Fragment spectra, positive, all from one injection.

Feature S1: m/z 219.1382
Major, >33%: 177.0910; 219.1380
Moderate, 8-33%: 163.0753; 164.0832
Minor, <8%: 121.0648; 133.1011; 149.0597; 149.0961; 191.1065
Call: Composition C14H19O2+; not identified further. Retention 6.9 min.
Fragment ions: 121.0648 C8H9O+ (loss of C6H10O); 133.1011 C10H13+ (loss of C4H6O2); 149.0597 C9H9O2+ (loss of C5H10); 149.0961 C10H13O+ (loss of C4H6O); 163.0753 C10H11O2+ (loss of C4H8); 164.0832 C10H12O2+•; 177.0910 C11H13O2+ (loss of C3H6); 191.1065 C12H15O2+ (loss of C2H4); 219.1380 C14H19O2+ (precursor)
Ranked candidates for C14H18O2 [M+H]+: 0.06 2,2,7,7-tetramethyl-3,6-dihydrofuro[3,2-g][1]benzofuran, CC1(C)Cc2ccc3c(c2O1)OC(C)(C)C3; 0.05 3,8-dimethyl-2,3,4,7,8,9-hexahydropyrano[2,3-g]chromene, CC1COc2cc3c(cc2C1)OCC(C)C3; 0.04 2,2-dimethyl-7-(2-methylprop-2-enoxy)-3H-1-benzofuran, C=C(C)COc1cccc2c1OC(C)(C)C2; 0.85 something else

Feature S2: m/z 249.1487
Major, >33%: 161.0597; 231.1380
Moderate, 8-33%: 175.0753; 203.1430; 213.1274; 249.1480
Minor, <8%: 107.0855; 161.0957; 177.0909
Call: Composition C15H21O3+; not identified further. Retention 6.9 min.
Fragment ions: 107.0855 C8H11+; 161.0597 C10H9O2+ (loss of C5H12O); 161.0957 C11H13O+ (loss of C4H8O2); 175.0753 C11H11O2+ (loss of C4H10O); 177.0909 C11H13O2+ (loss of C4H8O); 203.1430 C14H19O+ (loss of CH2O2); 213.1274 C15H17O+ (loss of 2 H2O); 231.1380 C15H19O2+ (loss of H2O); 249.1480 C15H21O3+ (precursor)

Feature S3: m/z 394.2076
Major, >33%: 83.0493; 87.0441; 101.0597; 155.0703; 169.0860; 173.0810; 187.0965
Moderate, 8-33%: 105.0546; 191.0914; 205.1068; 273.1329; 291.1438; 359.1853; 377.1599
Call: Likely formula C17H28O9 ([M+NH4]+, ion C17H32NO9+). Class: Carboxylic acids and derivatives. Retention 6.9 min.
Fragment ions: 83.0493 C5H7O+; 87.0441 C4H7O2+; 101.0597 C5H9O2+; 105.0546 C4H9O3+; 155.0703 C8H11O3+; 169.0860 C9H13O3+; 173.0810 C8H13O4+; 187.0965 C9H15O4+; 191.0914 C8H15O5+; 205.1068 C9H17O5+; 273.1329 C13H21O6+; 291.1438 C13H23O7+
Ranked candidates for C17H28O9 [M+NH4]+: 0.09 CCC(O)CC(=O)OC(C)CC(=O)OC(C)CC(=O)OC(C)CC(=O)O (in silico); 0.03 COC(=O)CC(C)OC(=O)CC(C)OC(=O)CC(C)OC(=O)CC(C)O (in silico); 0.88 something else

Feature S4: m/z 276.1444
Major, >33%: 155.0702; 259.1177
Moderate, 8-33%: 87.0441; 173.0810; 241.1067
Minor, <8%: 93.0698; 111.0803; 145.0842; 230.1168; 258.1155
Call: Composition C12H22NO6+; not identified further. Retention 6.9 min.
Fragment ions: 87.0441 C4H7O2+; 93.0698 C7H9+; 111.0803 C7H11O+; 155.0702 C8H11O3+; 173.0810 C8H13O4+; 241.1067 C12H17O5+ (loss of H2O + NH3); 259.1177 C12H19O6+ (loss of NH3)

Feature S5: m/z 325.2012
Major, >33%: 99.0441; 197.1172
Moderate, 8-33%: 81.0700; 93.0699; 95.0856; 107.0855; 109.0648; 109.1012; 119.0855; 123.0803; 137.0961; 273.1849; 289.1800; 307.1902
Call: Composition C18H29O5+; not identified further. Retention 7.0 min.
Fragment ions: 81.0700 C6H9+; 93.0699 C7H9+; 95.0856 C7H11+; 99.0441 C5H7O2+; 107.0855 C8H11+; 109.0648 C7H9O+; 109.1012 C8H13+; 119.0855 C9H11+; 123.0803 C8H11O+; 137.0961 C9H13O+; 197.1172 C11H17O3+; 289.1800 C18H25O3+ (loss of 2 H2O); 307.1902 C18H27O4+ (loss of H2O)

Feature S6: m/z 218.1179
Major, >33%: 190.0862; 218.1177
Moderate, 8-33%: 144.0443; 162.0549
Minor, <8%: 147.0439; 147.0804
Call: Likely formula C13H15NO2 ([M+H]+, ion C13H16NO2+). Retention 7.0 min.
Fragment ions: 144.0443 C9H6NO+ (loss of C4H10O); 147.0439 C9H7O2+ (loss of C4H9N); 147.0804 C10H11O+ (loss of C3H5NO); 162.0549 C9H8NO2+ (loss of C4H8); 190.0862 C11H12NO2+ (loss of C2H4); 218.1177 C13H16NO2+ (precursor)
Ranked candidates for C13H15NO2 [M+H]+: 0.22 2,4-diethoxyquinoline, CCOc1cc(OCC)c2ccccc2n1; 0.78 something else

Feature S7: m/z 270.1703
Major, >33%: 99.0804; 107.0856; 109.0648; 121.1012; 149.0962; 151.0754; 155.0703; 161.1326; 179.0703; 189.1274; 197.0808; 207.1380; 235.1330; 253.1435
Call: Composition C14H24NO4+; not identified further. Retention 7.0 min.
Fragment ions: 99.0804 C6H11O+; 107.0856 C8H11+; 109.0648 C7H9O+; 149.0962 C10H13O+; 151.0754 C9H11O2+; 155.0703 C8H11O3+; 161.1326 C12H17+; 189.1274 C13H17O+ (loss of CH7NO3); 197.0808 C10H13O4+ (loss of C4H11N); 207.1380 C13H19O2+ (loss of CH5NO2); 235.1330 C14H19O3+ (loss of H2O + NH3); 253.1435 C14H21O4+ (loss of NH3)

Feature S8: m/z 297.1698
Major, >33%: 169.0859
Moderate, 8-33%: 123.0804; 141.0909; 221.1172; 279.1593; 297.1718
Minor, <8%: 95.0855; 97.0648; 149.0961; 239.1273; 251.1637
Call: Composition C16H25O5+; not identified further. Retention 7.0 min.
Fragment ions: 95.0855 C7H11+; 97.0648 C6H9O+; 123.0804 C8H11O+; 141.0909 C8H13O2+; 149.0961 C10H13O+; 169.0859 C9H13O3+; 221.1172 C13H17O3+ (loss of C3H8O2); 239.1273 C13H19O4+ (loss of C3H6O); 251.1637 C15H23O3+ (loss of CH2O2); 279.1593 C16H23O4+ (loss of H2O); 297.1718 C16H25O5+ (precursor)

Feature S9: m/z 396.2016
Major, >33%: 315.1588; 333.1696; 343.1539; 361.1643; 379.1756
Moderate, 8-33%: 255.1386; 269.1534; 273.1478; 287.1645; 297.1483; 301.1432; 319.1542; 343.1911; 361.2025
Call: Likely formula C20H26O7 ([M+NH4]+, ion C20H30NO7+). Retention 7.0 min.
Fragment ions: 255.1386 C17H19O2+; 269.1534 C18H21O2+; 273.1478 C17H21O3+; 287.1645 C18H23O3+; 297.1483 C19H21O3+ (loss of CH9NO4); 301.1432 C18H21O4+ (loss of C2H9NO3); 315.1588 C19H23O4+ (loss of CH7NO3); 319.1542 C18H23O5+ (loss of C2H7NO2); 333.1696 C19H25O5+ (loss of CH5NO2); 343.1539 C20H23O5+ (loss of 2 H2O + NH3); 361.1643 C20H25O6+ (loss of H2O + NH3); 379.1756 C20H27O7+ (loss of NH3)

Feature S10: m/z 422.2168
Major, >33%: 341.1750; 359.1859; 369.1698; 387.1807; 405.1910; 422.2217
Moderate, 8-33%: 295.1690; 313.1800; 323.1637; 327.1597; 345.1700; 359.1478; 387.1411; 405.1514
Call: Likely formula C22H28O7 ([M+NH4]+, ion C22H32NO7+). Retention 7.0 min.
Fragment ions: 295.1690 C20H23O2+; 313.1800 C20H25O3+; 323.1637 C21H23O3+ (loss of CH9NO4); 327.1597 C20H23O4+ (loss of C2H9NO3); 341.1750 C21H25O4+ (loss of CH7NO3); 345.1700 C20H25O5+ (loss of C2H7NO2); 359.1478 C20H23O6+ (loss of C2H9NO); 359.1859 C21H27O5+ (loss of CH5NO2); 369.1698 C22H25O5+ (loss of 2 H2O + NH3); 387.1807 C22H27O6+ (loss of H2O + NH3); 405.1910 C22H29O7+ (loss of NH3); 422.2217 C22H32NO7+ (precursor)

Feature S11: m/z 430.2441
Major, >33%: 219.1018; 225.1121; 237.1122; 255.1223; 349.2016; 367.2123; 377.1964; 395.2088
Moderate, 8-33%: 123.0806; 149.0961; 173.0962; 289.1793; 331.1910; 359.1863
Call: Likely formula C21H32O8 ([M+NH4]+, ion C21H36NO8+). Retention 7.1 min.
Fragment ions: 123.0806 C8H11O+; 149.0961 C10H13O+; 173.0962 C12H13O+; 219.1018 C13H15O3+; 225.1121 C12H17O4+; 237.1122 C13H17O4+; 255.1223 C13H19O5+; 289.1793 C18H25O3+; 331.1910 C20H27O4+ (loss of CH9NO4); 349.2016 C20H29O5+ (loss of CH7NO3); 359.1863 C21H27O5+ (loss of H9NO3); 367.2123 C20H31O6+ (loss of CH5NO2); 377.1964 C21H29O6+ (loss of 2 H2O + NH3)

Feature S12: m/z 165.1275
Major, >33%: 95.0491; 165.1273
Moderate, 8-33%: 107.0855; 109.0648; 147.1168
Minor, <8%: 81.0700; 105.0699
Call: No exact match. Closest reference: Cashmeran, CC1C(C)(C)C2=C(C(=O)CCC2)C1(C)C ([M+H]+ 207.1743), shifted by -42.0470 (-C3H6). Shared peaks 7, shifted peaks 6. Formula C11H16O, [M+H]+. The scaffold is a hypothesis. Retention 7.1 min.
Fragment ions: 81.0700 C6H9+ (loss of C5H8O); 95.0491 C6H7O+ (loss of C5H10); 105.0699 C8H9+ (loss of C3H8O); 107.0855 C8H11+ (loss of C3H6O); 109.0648 C7H9O+ (loss of C4H8); 147.1168 C11H15+ (loss of H2O); 165.1273 C11H17O+ (precursor)

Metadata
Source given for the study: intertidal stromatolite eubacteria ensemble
Mass spectrometer: Q Exactive
Study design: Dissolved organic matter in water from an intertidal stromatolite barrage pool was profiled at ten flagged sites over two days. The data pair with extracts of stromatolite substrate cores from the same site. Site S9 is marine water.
Site: S4
Material: pool water (dissolved organic matter)
Setting: stromatolite barrage pool
Method: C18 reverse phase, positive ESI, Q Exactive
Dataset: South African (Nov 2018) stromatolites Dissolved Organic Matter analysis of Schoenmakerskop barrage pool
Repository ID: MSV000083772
